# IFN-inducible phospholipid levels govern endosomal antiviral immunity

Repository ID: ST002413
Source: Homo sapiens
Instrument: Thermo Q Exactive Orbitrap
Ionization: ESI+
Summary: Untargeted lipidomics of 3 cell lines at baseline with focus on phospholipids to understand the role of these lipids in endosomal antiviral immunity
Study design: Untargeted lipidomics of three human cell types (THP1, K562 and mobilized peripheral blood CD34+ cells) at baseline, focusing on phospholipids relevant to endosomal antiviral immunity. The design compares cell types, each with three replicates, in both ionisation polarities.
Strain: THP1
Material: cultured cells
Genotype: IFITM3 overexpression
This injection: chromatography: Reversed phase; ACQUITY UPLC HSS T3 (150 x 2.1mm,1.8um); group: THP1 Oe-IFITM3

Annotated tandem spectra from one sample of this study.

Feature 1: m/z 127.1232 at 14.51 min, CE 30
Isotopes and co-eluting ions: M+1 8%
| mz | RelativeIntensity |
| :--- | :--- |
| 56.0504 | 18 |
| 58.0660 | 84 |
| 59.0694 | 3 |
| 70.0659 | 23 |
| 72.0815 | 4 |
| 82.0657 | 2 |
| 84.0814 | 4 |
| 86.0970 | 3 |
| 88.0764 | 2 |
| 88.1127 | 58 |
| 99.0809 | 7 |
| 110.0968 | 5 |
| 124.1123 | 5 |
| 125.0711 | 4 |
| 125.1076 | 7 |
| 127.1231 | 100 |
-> Ion C7H15N2+, likely [M+H]+ of C7H14N2; structure open.
Fragment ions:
- 127.1231: precursor
- 110.0968: C7H12N+ (loss of NH3)
- 88.1127: C5H14N+ (loss of C2HN)
- 86.0970: C5H12N+ (loss of C2H3N)
- 84.0814: C5H10N+ (loss of C2H5N)
- 72.0815: C4H10N+ (loss of C3H5N)
- 70.0659: C4H8N+ (loss of C3H7N)
- 58.0660: C3H8N+ (loss of C4H7N)
- 56.0504: C3H6N+ (loss of C4H9N)

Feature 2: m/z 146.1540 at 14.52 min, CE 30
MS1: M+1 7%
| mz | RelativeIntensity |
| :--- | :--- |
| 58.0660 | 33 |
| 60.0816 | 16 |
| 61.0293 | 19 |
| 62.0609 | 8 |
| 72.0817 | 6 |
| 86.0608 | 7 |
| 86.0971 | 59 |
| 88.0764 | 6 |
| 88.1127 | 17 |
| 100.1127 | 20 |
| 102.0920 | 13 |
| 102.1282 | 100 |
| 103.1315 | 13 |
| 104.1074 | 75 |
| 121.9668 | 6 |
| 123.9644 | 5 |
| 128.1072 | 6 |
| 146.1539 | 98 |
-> The ion is C8H20NO+. Class: Organonitrogen compounds.
Fragment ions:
- 146.1539: precursor
- 104.1074: C5H14NO+ (loss of C3H6)
- 102.1282: C6H16N+ (loss of C2H4O)
- 102.0920: C5H12NO+ (loss of C3H8)
- 100.1127: C6H14N+ (loss of C2H6O)
- 88.1127: C5H14N+ (loss of C3H6O)
- 88.0764: C4H10NO+ (loss of C4H10)
- 86.0971: C5H12N+ (loss of C3H8O)
- 72.0817: C4H10N+ (loss of C4H10O)
- 62.0609: C2H8NO+ (loss of C6H12)
- 60.0816: C3H10N+ (loss of C5H10O)
- 58.0660: C3H8N+ (loss of C5H12O)

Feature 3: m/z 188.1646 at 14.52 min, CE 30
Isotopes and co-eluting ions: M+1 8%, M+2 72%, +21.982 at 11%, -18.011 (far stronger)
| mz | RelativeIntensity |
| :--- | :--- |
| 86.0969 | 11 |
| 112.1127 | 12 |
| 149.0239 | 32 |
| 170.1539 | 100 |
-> The ion is C10H22NO2+.
Fragment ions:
- 170.1539: C10H20NO+ (loss of H2O)
- 112.1127: C7H14N+ (loss of C3H8O2)
- 86.0969: C5H12N+

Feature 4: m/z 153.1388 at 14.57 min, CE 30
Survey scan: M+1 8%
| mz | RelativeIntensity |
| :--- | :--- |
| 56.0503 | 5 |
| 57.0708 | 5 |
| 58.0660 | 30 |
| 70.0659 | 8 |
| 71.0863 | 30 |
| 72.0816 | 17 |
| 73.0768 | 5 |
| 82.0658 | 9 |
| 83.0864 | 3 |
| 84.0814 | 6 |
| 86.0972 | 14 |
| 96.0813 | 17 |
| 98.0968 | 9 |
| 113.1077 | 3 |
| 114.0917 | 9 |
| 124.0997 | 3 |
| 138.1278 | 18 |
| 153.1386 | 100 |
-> The ion is C9H17N2+.
Fragment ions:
- 153.1386: precursor
- 113.1077: C6H13N2+ (loss of C3H4)
- 98.0968: C6H12N+ (loss of C3H5N)
- 96.0813: C6H10N+ (loss of C3H7N)
- 86.0972: C5H12N+ (loss of C4H5N)
- 84.0814: C5H10N+ (loss of C4H7N)
- 83.0864: C6H11+ (loss of C3H6N2)
- 82.0658: C5H8N+ (loss of C4H9N)
- 73.0768: C3H9N2+ (loss of C6H8)
- 72.0816: C4H10N+ (loss of C5H7N)
- 71.0863: C5H11+ (loss of C4H6N2)
- 70.0659: C4H8N+ (loss of C5H9N)
- 58.0660: C3H8N+ (loss of C6H9N)
- 57.0708: C4H9+ (loss of C5H8N2)
- 56.0503: C3H6N+ (loss of C6H11N)

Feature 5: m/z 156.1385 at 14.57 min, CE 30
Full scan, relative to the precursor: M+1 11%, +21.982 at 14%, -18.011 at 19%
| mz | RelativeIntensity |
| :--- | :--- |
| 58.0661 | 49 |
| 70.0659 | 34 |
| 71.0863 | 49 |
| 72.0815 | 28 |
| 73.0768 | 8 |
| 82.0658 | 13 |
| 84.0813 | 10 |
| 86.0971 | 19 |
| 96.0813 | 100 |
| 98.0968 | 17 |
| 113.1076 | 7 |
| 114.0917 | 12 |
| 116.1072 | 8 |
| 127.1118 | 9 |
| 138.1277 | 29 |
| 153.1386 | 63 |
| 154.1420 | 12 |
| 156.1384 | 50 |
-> Ion C9H18NO+, likely [M+H]+ of C9H17NO; structure open.
Fragment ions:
- 156.1384: precursor
- 138.1277: C9H16N+ (loss of H2O)
- 127.1118: C8H15O+ (loss of CH3N)
- 116.1072: C6H14NO+ (loss of C3H4)
- 114.0917: C6H12NO+ (loss of C3H6)
- 98.0968: C6H12N+ (loss of C3H6O)
- 96.0813: C6H10N+ (loss of C3H8O)
- 86.0971: C5H12N+ (loss of C4H6O)
- 84.0813: C5H10N+ (loss of C4H8O)
- 82.0658: C5H8N+ (loss of C4H10O)
- 72.0815: C4H10N+ (loss of C5H8O)
- 71.0863: C5H11+ (loss of C4H7NO)
- 70.0659: C4H8N+ (loss of C5H10O)
- 58.0661: C3H8N+ (loss of C6H10O)
